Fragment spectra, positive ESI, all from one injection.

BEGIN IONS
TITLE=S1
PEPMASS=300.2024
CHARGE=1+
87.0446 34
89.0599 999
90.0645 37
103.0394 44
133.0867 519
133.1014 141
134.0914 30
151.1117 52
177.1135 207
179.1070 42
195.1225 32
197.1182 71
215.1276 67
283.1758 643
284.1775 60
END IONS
Hexaethylene glycol, OCCOCCOCCOCCOCCOCCO; C12H26O7, [M+NH4]+. No standard was run. Class: Organooxygen compounds. (p = 0.92). RT 2.7 min. Collision energy 20.
Chance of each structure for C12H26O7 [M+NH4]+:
  Hexaethylene glycol, OCCOCCOCCOCCOCCOCCO (92%)
  other (8%)
Assigned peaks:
  89.0599 C4H9O2+ (*CCOCCO)
  103.0394 C4H7O3+
  133.0867 C6H13O3+ (*CCOCCOCCO)
  133.1014 C10H13+
  151.1117 C10H15O+
  197.1182 C11H17O3+
  215.1276 C11H19O4+
  283.1758 C12H27O7+

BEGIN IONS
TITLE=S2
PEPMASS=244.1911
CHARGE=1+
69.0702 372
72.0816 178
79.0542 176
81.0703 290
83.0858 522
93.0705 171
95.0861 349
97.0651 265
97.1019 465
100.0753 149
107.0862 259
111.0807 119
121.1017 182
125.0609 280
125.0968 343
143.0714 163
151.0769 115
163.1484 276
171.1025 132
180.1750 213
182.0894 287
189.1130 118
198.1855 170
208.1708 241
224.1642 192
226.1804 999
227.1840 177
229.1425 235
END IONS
Ion C13H26NO3+, likely [M+H]+ of C13H25NO3; structure open. (p = 0.91). RT 2.7 min. Collision energy 20.
Chance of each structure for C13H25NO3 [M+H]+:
  13-amino-13-oxotridecanoic acid, NC(=O)CCCCCCCCCCCC(=O)O (in silico) (14%)
  other (86%)
Assigned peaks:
  69.0702 C5H9+
  72.0816 C4H10N+
  79.0542 C6H7+
  81.0703 C6H9+
  83.0858 C6H11+
  93.0705 C7H9+
  95.0861 C7H11+
  97.0651 C6H9O+
  97.1019 C7H13+
  100.0753 C5H10NO+
  107.0862 C8H11+
  111.0807 C7H11O+
  121.1017 C9H13+
  125.0609 C7H9O2+
  125.0968 C8H13O+
  143.0714 C7H11O3+
  163.1484 C12H19+
  171.1025 C9H15O3+
  180.1750 C12H22N+
  198.1855 C12H24NO+
  208.1708 C13H22NO+
  226.1804 C13H24NO2+

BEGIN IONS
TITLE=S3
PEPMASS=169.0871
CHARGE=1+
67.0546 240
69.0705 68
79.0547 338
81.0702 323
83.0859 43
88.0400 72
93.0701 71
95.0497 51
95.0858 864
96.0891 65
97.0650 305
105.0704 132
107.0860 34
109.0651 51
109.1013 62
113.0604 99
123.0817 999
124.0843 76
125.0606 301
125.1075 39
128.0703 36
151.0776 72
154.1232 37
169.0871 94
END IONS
Composition C9H13O3+; not identified further. (p = 1.00). RT 2.7 min. Collision energy 20.
Assigned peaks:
  67.0546 C5H7+
  69.0705 C5H9+
  79.0547 C6H7+
  81.0702 C6H9+
  83.0859 C6H11+
  93.0701 C7H9+
  95.0497 C6H7O+
  95.0858 C7H11+
  97.0650 C6H9O+
  105.0704 C8H9+
  109.0651 C7H9O+
  113.0604 C6H9O2+
  123.0817 C8H11O+
  125.0606 C7H9O2+
  151.0776 C9H11O2+
  169.0871 C9H13O3+ precursor

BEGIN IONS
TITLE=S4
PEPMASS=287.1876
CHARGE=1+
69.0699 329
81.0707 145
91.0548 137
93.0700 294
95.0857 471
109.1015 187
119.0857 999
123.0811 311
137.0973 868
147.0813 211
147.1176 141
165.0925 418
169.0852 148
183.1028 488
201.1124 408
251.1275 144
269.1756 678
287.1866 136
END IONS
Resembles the [M+H]+ spectrum of Hydroxysebacic acid (O=C(O)CCCCCCC(O)CC(=O)O, m/z 219.1227); the precursor differs by +C5H8. 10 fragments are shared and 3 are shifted. That gives C15H26O5 ([M+H]+). The link is tentative. RT 2.8 min. Collision energy 20.
Assigned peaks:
  91.0548 C7H7+
  93.0700 C7H9+
  95.0857 C7H11+
  109.1015 C8H13+
  119.0857 C9H11+
  123.0811 C8H11O+
  137.0973 C9H13O+
  147.0813 C10H11O+
  147.1176 C11H15+
  169.0852 C9H13O3+
  183.1028 C10H15O3+
  201.1124 C10H17O4+
  269.1756 C15H25O4+
  287.1866 C15H27O5+ precursor

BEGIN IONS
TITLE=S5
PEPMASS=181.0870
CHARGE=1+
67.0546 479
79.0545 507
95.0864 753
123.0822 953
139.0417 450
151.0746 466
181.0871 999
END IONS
Composition C10H13O3+; not identified further. Possibly formed in the source. (p = 0.93). RT 2.8 min. Collision energy 20.
Assigned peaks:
  67.0546 C5H7+
  79.0545 C6H7+
  95.0864 C7H11+
  123.0822 C8H11O+
  151.0746 C9H11O2+
  181.0871 C10H13O3+ precursor

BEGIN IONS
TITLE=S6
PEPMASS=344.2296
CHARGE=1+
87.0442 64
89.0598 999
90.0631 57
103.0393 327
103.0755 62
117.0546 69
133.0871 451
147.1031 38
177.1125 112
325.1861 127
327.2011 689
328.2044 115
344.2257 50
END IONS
heptaethylene glycol, OCCOCCOCCOCCOCCOCCOCCO; C14H30O8, [M+NH4]+. No standard was run. Class: Organooxygen compounds. (p = 0.93). RT 2.8 min. Collision energy 20.
Chance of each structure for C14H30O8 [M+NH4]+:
  heptaethylene glycol, OCCOCCOCCOCCOCCOCCOCCO (93%)
  other (7%)
Assigned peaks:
  87.0442 C4H7O2+
  89.0598 C4H9O2+ (*CCOCCO)
  103.0393 C4H7O3+
  103.0755 C5H11O2+
  117.0546 C5H9O3+
  133.0871 C6H13O3+ (*CCOCCOCCO)
  177.1125 C8H17O4+ (*CCOCCOCCOCCO)
  327.2011 C14H31O8+
  344.2257 C14H34NO8+ precursor

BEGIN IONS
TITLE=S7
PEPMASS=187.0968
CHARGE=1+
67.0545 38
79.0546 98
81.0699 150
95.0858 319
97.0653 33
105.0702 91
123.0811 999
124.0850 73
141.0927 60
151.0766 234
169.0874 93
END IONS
Composition C9H15O4+; not identified further. (p = 1.00). RT 2.8 min. Collision energy 20.
Assigned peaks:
  79.0546 C6H7+
  81.0699 C6H9+
  95.0858 C7H11+
  105.0702 C8H9+
  123.0811 C8H11O+
  141.0927 C8H13O2+
  151.0766 C9H11O2+
  169.0874 C9H13O3+

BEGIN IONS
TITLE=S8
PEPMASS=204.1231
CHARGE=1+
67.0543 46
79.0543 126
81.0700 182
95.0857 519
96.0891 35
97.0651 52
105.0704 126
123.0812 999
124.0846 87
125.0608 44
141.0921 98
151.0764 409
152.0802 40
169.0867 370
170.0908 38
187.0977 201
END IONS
Ion C9H18NO4+, likely [M+NH4]+ of C9H14O4; structure open. (p = 0.97). RT 2.8 min. Collision energy 20.
Assigned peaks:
  67.0543 C5H7+
  79.0543 C6H7+
  81.0700 C6H9+
  95.0857 C7H11+
  97.0651 C6H9O+
  105.0704 C8H9+
  123.0812 C8H11O+
  125.0608 C7H9O2+
  141.0921 C8H13O2+
  151.0764 C9H11O2+
  169.0867 C9H13O3+
  187.0977 C9H15O4+

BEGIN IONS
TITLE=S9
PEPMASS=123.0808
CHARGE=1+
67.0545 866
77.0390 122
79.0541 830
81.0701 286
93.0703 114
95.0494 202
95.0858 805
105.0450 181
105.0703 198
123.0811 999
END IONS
Composition C8H11O+; not identified further. (p = 1.00). RT 2.8 min. Collision energy 20.
Assigned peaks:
  67.0545 C5H7+
  77.0390 C6H5+
  79.0541 C6H7+
  81.0701 C6H9+
  93.0703 C7H9+
  95.0494 C6H7O+
  95.0858 C7H11+
  105.0703 C8H9+
  123.0811 C8H11O+ precursor

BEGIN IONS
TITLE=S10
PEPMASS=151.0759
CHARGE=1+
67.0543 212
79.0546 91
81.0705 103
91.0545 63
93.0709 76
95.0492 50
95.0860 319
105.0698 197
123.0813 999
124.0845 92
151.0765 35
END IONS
Composition C9H11O2+; not identified further. (p = 1.00). RT 2.8 min. Collision energy 20.
Assigned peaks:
  67.0543 C5H7+
  79.0546 C6H7+
  81.0705 C6H9+
  91.0545 C7H7+
  93.0709 C7H9+
  95.0492 C6H7O+
  95.0860 C7H11+
  105.0698 C8H9+
  123.0813 C8H11O+
  151.0765 C9H11O2+ precursor

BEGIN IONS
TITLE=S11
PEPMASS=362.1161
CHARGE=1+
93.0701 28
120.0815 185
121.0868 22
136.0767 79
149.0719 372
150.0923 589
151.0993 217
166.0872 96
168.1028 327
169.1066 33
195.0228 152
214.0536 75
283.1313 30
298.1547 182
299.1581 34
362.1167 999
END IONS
C17H19N3O4S, [M+H]+: Omeprazole sulfone or an isomer (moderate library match). COc1ccc2[nH]c(S(=O)(=O)Cc3ncc(C)c(OC)c3C)nc2c1. RT 2.8 min. Collision energy 20.
Assigned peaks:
  93.0701 C7H9+
  120.0815 C8H10N+
  136.0767 C8H10NO+
  149.0719 C8H9N2O+
  150.0923 C9H12NO+
  166.0872 C9H12NO2+
  168.1028 C9H14NO2+
  214.0536 C9H12NO3S+
  298.1547 C17H20N3O2+
  362.1167 C17H20N3O4S+ precursor

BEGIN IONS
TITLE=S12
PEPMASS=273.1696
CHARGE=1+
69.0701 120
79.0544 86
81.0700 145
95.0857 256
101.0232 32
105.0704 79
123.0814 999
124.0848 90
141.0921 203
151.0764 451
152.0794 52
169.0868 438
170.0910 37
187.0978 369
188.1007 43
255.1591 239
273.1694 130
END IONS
Composition C14H25O5+; not identified further. (p = 0.99). RT 2.8 min. Collision energy 20.
Assigned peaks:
  69.0701 C5H9+
  79.0544 C6H7+
  81.0700 C6H9+
  95.0857 C7H11+
  105.0704 C8H9+
  123.0814 C8H11O+
  141.0921 C8H13O2+
  169.0868 C9H13O3+
  187.0978 C9H15O4+
  255.1591 C14H23O4+
  273.1694 C14H25O5+ precursor

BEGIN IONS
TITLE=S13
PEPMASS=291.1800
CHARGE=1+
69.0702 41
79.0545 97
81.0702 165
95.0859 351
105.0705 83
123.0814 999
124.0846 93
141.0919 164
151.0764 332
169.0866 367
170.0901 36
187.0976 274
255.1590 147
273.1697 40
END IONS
Ion C14H27O6+, likely [M+H]+ of C14H26O6; structure open. (p = 0.99). RT 2.8 min. Collision energy 20.
Assigned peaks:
  69.0702 C5H9+
  79.0545 C6H7+
  81.0702 C6H9+
  95.0859 C7H11+
  105.0705 C8H9+
  123.0814 C8H11O+
  141.0919 C8H13O2+
  151.0764 C9H11O2+
  187.0976 C9H15O4+
  255.1590 C14H23O4+

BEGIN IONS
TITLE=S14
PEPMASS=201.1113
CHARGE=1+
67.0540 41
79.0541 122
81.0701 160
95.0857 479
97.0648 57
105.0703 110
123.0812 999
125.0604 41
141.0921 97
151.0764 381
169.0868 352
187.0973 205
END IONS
Composition C10H17O4+; not identified further. (p = 0.92). RT 2.8 min. Collision energy 20.
Assigned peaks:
  67.0540 C5H7+
  79.0541 C6H7+
  81.0701 C6H9+
  95.0857 C7H11+
  97.0648 C6H9O+
  105.0703 C8H9+
  123.0812 C8H11O+
  125.0604 C7H9O2+
  141.0921 C8H13O2+
  151.0764 C9H11O2+
  169.0868 C9H13O3+
  187.0973 C9H15O4+

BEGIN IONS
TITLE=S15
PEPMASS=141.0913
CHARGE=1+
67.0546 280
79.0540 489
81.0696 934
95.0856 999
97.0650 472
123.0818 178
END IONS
Composition C8H13O2+; not identified further. (p = 1.00) Co-elutes with S12, which gives this ion as a fragment: possibly formed in the source. RT 2.9 min. Collision energy 20.
Assigned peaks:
  67.0546 C5H7+
  79.0540 C6H7+
  81.0696 C6H9+
  95.0856 C7H11+
  97.0650 C6H9O+
  123.0818 C8H11O+

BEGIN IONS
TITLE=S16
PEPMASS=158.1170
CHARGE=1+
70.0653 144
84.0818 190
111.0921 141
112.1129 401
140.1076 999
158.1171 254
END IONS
Ion C8H16NO2+, likely [M+H]+ of C8H15NO2; structure open. (p = 0.99). RT 2.9 min. Collision energy 20.
Chance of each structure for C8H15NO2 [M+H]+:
  1-[(2S)-2-hydroxypropyl]piperidin-2-one, CC(O)CN1CCCCC1=O (10%)
  other (90%)
Assigned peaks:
  70.0653 C4H8N+
  84.0818 C5H10N+
  112.1129 C7H14N+
  140.1076 C8H14NO+
  158.1171 C8H16NO2+ precursor

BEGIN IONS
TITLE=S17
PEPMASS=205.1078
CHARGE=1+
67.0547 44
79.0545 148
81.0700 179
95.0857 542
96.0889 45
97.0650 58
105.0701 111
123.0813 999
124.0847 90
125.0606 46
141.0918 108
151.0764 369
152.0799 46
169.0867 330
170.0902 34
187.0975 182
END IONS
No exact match. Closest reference: Hydroxysebacic acid, O=C(O)CCCCCCC(O)CC(=O)O ([M+H]+ 219.1227), shifted by -14.0157 (-CH2). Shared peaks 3, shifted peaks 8. So [M+H]+ of C9H16O5. The link is tentative. RT 2.9 min. Collision energy 20.
Assigned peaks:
  67.0547 C5H7+
  79.0545 C6H7+
  81.0700 C6H9+
  95.0857 C7H11+
  105.0701 C8H9+
  123.0813 C8H11O+
  141.0918 C8H13O2+
  151.0764 C9H11O2+
  169.0867 C9H13O3+
  187.0975 C9H15O4+

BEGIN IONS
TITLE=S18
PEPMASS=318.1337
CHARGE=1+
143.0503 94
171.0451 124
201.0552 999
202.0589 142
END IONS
Composition C17H20NO5+; not identified further. (p = 1.00). RT 2.9 min. Collision energy 20.
Assigned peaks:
  143.0503 C10H7O+
  171.0451 C11H7O2+
  201.0552 C12H9O3+

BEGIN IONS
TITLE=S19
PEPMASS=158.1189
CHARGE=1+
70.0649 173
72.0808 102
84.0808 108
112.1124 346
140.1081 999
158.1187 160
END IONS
Ion C8H16NO2+, likely [M+H]+ of C8H15NO2; structure open. (p = 0.99). RT 2.9 min. Collision energy 20.
Chance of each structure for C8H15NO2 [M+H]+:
  1-[(2S)-2-hydroxypropyl]piperidin-2-one, CC(O)CN1CCCCC1=O (10%)
  other (90%)
Assigned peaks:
  70.0649 C4H8N+
  72.0808 C4H10N+
  84.0808 C5H10N+
  112.1124 C7H14N+
  140.1081 C8H14NO+
  158.1187 C8H16NO2+ precursor

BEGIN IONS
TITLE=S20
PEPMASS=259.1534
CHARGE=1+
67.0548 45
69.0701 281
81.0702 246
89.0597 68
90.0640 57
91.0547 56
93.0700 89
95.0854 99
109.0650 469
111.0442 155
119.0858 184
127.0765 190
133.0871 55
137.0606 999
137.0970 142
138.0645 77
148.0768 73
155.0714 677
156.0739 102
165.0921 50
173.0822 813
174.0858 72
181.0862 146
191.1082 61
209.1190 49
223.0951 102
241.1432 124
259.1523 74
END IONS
Composition C13H23O5+; not identified further. (p = 0.99). RT 3.0 min. Collision energy 20.
Assigned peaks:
  67.0548 C5H7+
  69.0701 C5H9+
  81.0702 C6H9+
  89.0597 C4H9O2+
  91.0547 C7H7+
  93.0700 C7H9+
  95.0854 C7H11+
  109.0650 C7H9O+
  111.0442 C6H7O2+
  119.0858 C9H11+
  127.0765 C7H11O2+
  133.0871 C6H13O3+
  137.0606 C8H9O2+
  137.0970 C9H13O+
  155.0714 C8H11O3+
  165.0921 C10H13O2+
  173.0822 C8H13O4+
  181.0862 C10H13O3+
  191.1082 C12H15O2+
  209.1190 C12H17O3+
  241.1432 C13H21O4+
  259.1523 C13H23O5+ precursor

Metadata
Species: Homo sapiens
Mass spectrometer: Bruker Impact II QqTOF
Preparation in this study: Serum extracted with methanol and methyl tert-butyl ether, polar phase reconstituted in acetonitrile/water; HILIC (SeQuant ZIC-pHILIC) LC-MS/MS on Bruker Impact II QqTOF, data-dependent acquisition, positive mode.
Material: serum
Clinical group: compensated NAFLD-related cirrhosis
Method: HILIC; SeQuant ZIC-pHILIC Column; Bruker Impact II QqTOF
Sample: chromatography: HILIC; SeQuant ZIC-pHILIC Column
Dataset: Cirrhosis-related metabolomics study
